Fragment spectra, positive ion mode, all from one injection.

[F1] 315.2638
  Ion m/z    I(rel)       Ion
  212.201       100 C13H26NO+
  149.060        50 C9H9O2+
  283.096        10
  105.033         7  C7H5O+
  213.204         7
  150.063         3
  161.060         3
  155.143         3
  255.101         3
   81.070         2
  284.101         2
   95.085         2
  265.085         2
  223.075         2
Result: Composition C17H35N2O3+; not identified further. Confidence 0.99. Retention 268 s.
Structure candidates for C17H34N2O3 [M+H]+, most likely first: 2-[3-(decanoylamino)propyl-dimethylazaniumyl]acetate, CCCCCCCCCC(=O)NCCC[N+](C)(C)CC(=O)[O-] 53%; none of these 47%

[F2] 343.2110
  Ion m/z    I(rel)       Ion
  109.101       100  C8H13+
  163.075        86 C10H11O2+
   95.085        75  C7H11+
  105.033        69  C7H5O+
  125.096        68
   57.070        58   C4H9+
  189.112        56 C9H17O4+
  155.106        54 C9H15O2+
   97.101        47  C7H13+
  127.112        41 C8H15O+
  325.201        40 C18H29O5+ loss of H2O
  137.096        33 C9H13O+
   67.054        32   C5H7+
   81.070        28   C6H9+
Result: Composition C18H31O6+; not identified further. Confidence 0.96. Retention 356 s.

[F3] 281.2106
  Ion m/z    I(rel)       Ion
  281.211       100 precursor
  263.200        57 C17H27O2+ loss of H2O
  151.112        29 C10H15O+
   71.086        24  C5H11+
   99.080        23 C6H11O+
  137.096        15 C9H13O+
   95.086        14  C7H11+
  109.101        13  C8H13+
   81.070        13   C6H9+
   67.054        12   C5H7+
  107.085        12  C8H11+
  135.080        11
   95.049         9  C6H7O+
   93.070         9   C7H9+
Result: Level 3: related to FA 18:3;O, with -CH2 (-14.0157 Da). (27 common, 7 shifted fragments) So [M+H]+ of C17H28O3. Probably one CH2 fewer (demethylated form or lower homolog); the site is not known. The link is tentative. Retention 350 s.

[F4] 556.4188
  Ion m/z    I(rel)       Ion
  227.127       100 C12H19O4+
  313.273        98 C19H37O3+
  521.383        66 C31H53O6+ loss of H2O + NH3
  163.111        56 C11H15O+
  283.154        45 C15H23O5+
  135.117        31 C10H15+
   95.085        28  C7H11+
   74.096        28
   99.044        23 C5H7O2+
   81.070        21   C6H9+
   57.070        21   C4H9+
   71.086        19  C5H11+
  109.101        17  C8H13+
   85.101        16  C6H13+
Result: Composition C31H58NO7+; not identified further. Class: Glycerolipids. Confidence 0.99. Retention 538 s.

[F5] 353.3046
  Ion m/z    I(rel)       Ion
  335.294       100 C22H39O2+ loss of H2O
   95.085        79  C7H11+
   81.070        64   C6H9+
  109.101        46  C8H13+
   67.054        37   C5H7+
  317.283        36 C22H37O+ loss of 2 H2O
  135.117        24 C10H15+
  121.101        24
   83.085        23  C6H11+
  123.117        23  C9H15+
   97.101        21  C7H13+
   69.070        20   C5H9+
  107.085        19  C8H11+
   93.070        18   C7H9+
Result: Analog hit: FA 18:1 | [M+H]+ | delta +70.0419 | +C4H6O. (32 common, 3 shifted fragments) That gives C22H40O3 ([M+H]+). The link is tentative. Retention 425 s.

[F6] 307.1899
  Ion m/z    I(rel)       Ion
  289.179       100 C18H25O3+ loss of H2O
  307.189        84 precursor
  191.106        76 C12H15O2+
  123.080        58
  165.091        39 C10H13O2+
   99.080        37 C6H11O+
  151.075        36 C9H11O2+
   71.086        29  C5H11+
   95.085        26  C7H11+
  205.122        24 C13H17O2+
  105.070        24   C8H9+
  135.080        20 C9H11O+
  271.169        20 C18H23O2+ loss of 2 H2O
   81.070        19   C6H9+
Result: Composition C18H27O4+; not identified further. Confidence 0.99. Retention 317 s.

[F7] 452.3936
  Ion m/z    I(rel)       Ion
   89.060       100
  239.149        60 C10H23O6+
  133.086        56
   95.086        45  C7H11+
   81.070        39   C6H9+
   97.065        35  C6H9O+
  109.101        34  C8H13+
   71.086        34  C5H11+
   69.070        33   C5H9+
  125.060        32 C7H9O2+
   57.070        30   C4H9+
   85.101        26  C6H13+
   83.086        21  C6H11+
  121.101        18
Result: C24H54NO6+; most likely C24H50O6 as [M+NH4]+. No structure assigned. Confidence 0.93. Retention 480 s.
Structure candidates for C24H50O6 [M+NH4]+, most likely first: CCCCCCCCCCCCCCOCCOCCOCCOCCOCCO 46%; none of these 54%

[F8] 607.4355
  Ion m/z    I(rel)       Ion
  607.436       100 precursor
  107.085        35  C8H11+
  137.132        29 C10H17+
  215.143        28 C15H19O+
   95.085        28  C7H11+
  121.101        25
  109.101        22  C8H13+
   81.070        22   C6H9+
  419.330        20 C30H43O+
  135.117        20 C10H15+
  243.174        20 C17H23O+
  229.159        19 C16H21O+
  191.179        18 C14H23+
   93.070        16   C7H9+
Result: Best ion formula, uncertain: C39H59O5+. This ion alone may not settle the call. Confidence 0.77. Retention 476 s.

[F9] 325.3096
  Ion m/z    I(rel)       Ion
   95.085       100  C7H11+
   57.070        88   C4H9+
   81.070        87   C6H9+
   71.086        82  C5H11+
  121.101        76
   83.086        73  C6H11+
  109.101        72  C8H13+
   69.070        71   C5H9+
  107.085        65  C8H11+
   85.101        56  C6H13+
  135.117        55 C10H15+
   97.101        54  C7H13+
  149.132        46 C11H17+
   93.070        39   C7H9+
Result: C21H41O2+; most likely C21H40O2 as [M+H]+. No structure assigned. Confidence 0.79. Retention 482 s.

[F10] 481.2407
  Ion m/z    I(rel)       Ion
  481.242       100 precursor
  123.042        52 C5H8NaO2+
  125.096        22
  137.060        21 C8H9O2+
  107.085        17  C8H11+
   99.044        16 C5H7O2+
   93.070        13   C7H9+
  123.080        13
  149.096        12 C10H13O+
  109.065        12  C7H9O+
   95.085        12  C7H11+
  153.091        12 C9H13O2+
   81.070        11   C6H9+
  109.101        11  C8H13+
Result: Composition C23H38NaO9+; not identified further. This ion alone may not settle the call. Confidence 0.92. Retention 316 s.

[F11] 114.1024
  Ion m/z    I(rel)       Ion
   83.060       100 C4H7N2+ loss of CH5N
  114.102        30 precursor
   70.065        18 C4H8N+ loss of CH4N2
   84.064        15
   96.081        14
   97.076        14 C5H9N2+ loss of NH3
   54.034        13 C3H4N+ loss of C2H8N2
   72.081        10 C4H10N+ loss of CH2N2
   73.076         5 C3H9N2+ loss of C2H3N
   59.037         5
   56.050         4 C3H6N+ loss of C2H6N2
   69.033         4
   79.054         3
   71.060         3
Result: C5H12N3+; most likely C5H11N3 as [M+H]+. No structure assigned. Confidence 0.94. Retention 644 s.

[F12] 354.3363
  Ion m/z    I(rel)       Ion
   97.101       100  C7H13+
   83.085       100  C6H11+
   95.085        90  C7H11+
   81.070        89   C6H9+
   69.070        88   C5H9+
  308.900        80
  109.101        69  C8H13+
   57.070        55   C4H9+
  111.117        51  C8H15+
   71.086        48  C5H11+
  319.299        39 C22H39O+ loss of H2O + NH3
   67.054        38   C5H7+
  123.117        35  C9H15+
  121.101        33
Result: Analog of FA 22:1 amide; mass difference +15.9949, +O. (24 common, 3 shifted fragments) So [M+H]+ of C22H43NO2. The link is tentative. Retention 486 s.

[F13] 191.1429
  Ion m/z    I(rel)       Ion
  191.143       100 precursor
  173.132        68 C13H17+ loss of H2O
  107.085        27 C8H11+ loss of C5H8O
   93.070        23 C7H9+ loss of C6H10O
  131.086        22 C10H11+ loss of C3H8O
  133.101        18 C10H13+ loss of C3H6O
  147.117        16 C11H15+ loss of C2H4O
   95.086        15 C7H11+ loss of C6H8O
   81.070        12   C6H9+
  145.101        11 C11H13+ loss of C2H6O
  149.096        10 C10H13O+ loss of C3H6
  105.070         9 C8H9+ loss of C5H10O
  121.101         8
  135.117         7 C10H15+ loss of C3H4O
Result: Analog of b-Caryophyllene oxide (C=C1CCC2OC2(C)CCC2C1CC2(C)C); mass difference -30.0470, -C2H6. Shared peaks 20, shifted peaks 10. That gives C13H18O ([M+H]+). Treat the relationship as a lead only. Retention 507 s.

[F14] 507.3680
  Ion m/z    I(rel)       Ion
  125.096       100
   97.101        99  C7H13+
  507.370        92 precursor
   81.070        91   C6H9+
   95.085        72  C7H11+
  189.112        70 C9H17O4+
   67.054        66   C5H7+
   83.085        58  C6H11+
   89.060        54
  109.101        53  C8H13+
  107.086        46  C8H11+
  227.127        39 C12H19O4+
   93.070        36   C7H9+
   55.054        36   C4H7+
Result: Composition C30H51O6+; not identified further. Confidence 0.98. Retention 432 s.

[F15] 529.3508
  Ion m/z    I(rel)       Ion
  529.352       100 precursor
  189.164        55 C14H21+
  511.341        43 C32H47O5+ loss of H2O
  133.101        40 C10H13+
  451.320        39 C30H43O3+ loss of C2H6O3
  469.330        30 C30H45O4+ loss of C2H4O2
  219.138        23 C14H19O2+
  187.112        22 C13H15O+
  191.179        18 C14H23+
  203.179        16 C15H23+
   95.085        16  C7H11+
  119.085        13  C9H11+
  205.122        13 C13H17O2+
  135.117        13 C10H15+
Result: Level 4: C32H49O6+. Retention 456 s.

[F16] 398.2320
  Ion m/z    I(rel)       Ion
  149.023       100 C8H5O3+
  398.231        18 precursor
   81.070         9   C6H9+
  296.127         8 C18H18NO3+
  109.101         8  C8H13+
   95.085         8  C7H11+
   57.070         7   C4H9+
  199.073         6
   83.085         6  C6H11+
  125.096         6
   97.101         5  C7H13+
   67.054         5   C5H7+
  150.027         5
   85.101         5  C6H13+
Result: Composition C24H32NO4+; not identified further. Confidence 0.99. Retention 470 s.

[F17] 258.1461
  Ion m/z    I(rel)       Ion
  217.119       100 C10H13N6+ loss of C2H3N
  175.098        28 C9H11N4+ loss of C3H5N3
  258.145        24 precursor
   60.056        19
  110.071        15 C5H8N3+
  158.071        13 C9H8N3+
  133.076        11 C8H9N2+
  216.124        11 C11H14N5+ loss of CH2N2
  136.087         8 C7H10N3+
  149.082         8 C7H9N4+
   85.051         7
  111.079         6
  109.076         6 C6H9N2+
  148.087         5 C8H10N3+
Result: Composition C12H16N7+; not identified further. This ion alone may not settle the call. Confidence 0.97. Retention 629 s.

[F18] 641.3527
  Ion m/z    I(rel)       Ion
  227.128       100 C12H19O4+
  125.096        31
  189.112        31 C9H17O4+
  397.222        29 C21H33O7+
  163.112        25 C11H15O+
  453.248        25 C24H37O8+
   97.101        21  C7H13+
  623.340        14 C33H51O11+ loss of H2O
  135.117        14 C10H15+
  415.232        12 C21H35O8+
  107.085        11  C8H11+
   95.085         8  C7H11+
   83.085         7  C6H11+
  153.091         7 C9H13O2+
Result: Composition C33H53O12+; not identified further. Confidence 0.94. Retention 368 s.

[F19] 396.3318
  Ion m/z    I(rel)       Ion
   89.060       100 C4H9O2+
  133.086        49 C6H13O3+
   57.070        28   C4H9+
  379.305        28 C20H43O6+ loss of NH3
   71.086        26  C5H11+
  239.149        25 C10H23O6+
   85.101        24  C6H13+
  177.112        10 C8H17O4+
   81.070         9   C6H9+
   97.065         8  C6H9O+
  109.101         8  C8H13+
   95.085         7  C7H11+
   83.085         7  C6H11+
  125.096         6
Result: C20H46NO6+; most likely C20H42O6 as [M+NH4]+. No structure assigned. Confidence 0.98. Retention 391 s.
Structure candidates for C20H42O6 [M+NH4]+, most likely first: 2-[2-[2-[2-(2-decoxyethoxy)ethoxy]ethoxy]ethoxy]ethanol, CCCCCCCCCCOCCOCCOCCOCCOCCO 42%; CCCCCCC(C)CCOCCOCCOCCOCCOCCO 3%; none of these 55%

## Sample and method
Source given for the study: built environment
Acquired on: Q Exactive
Preparation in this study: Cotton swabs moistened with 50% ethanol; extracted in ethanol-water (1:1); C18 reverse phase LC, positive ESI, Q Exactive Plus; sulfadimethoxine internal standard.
Extract: 50% ethanol
Material: metal surface swab
Surface location: WomensRestroom_DoorHandle
Method: C18 positive ESI Q Exactive Plus
Setting: teaching building
Dataset: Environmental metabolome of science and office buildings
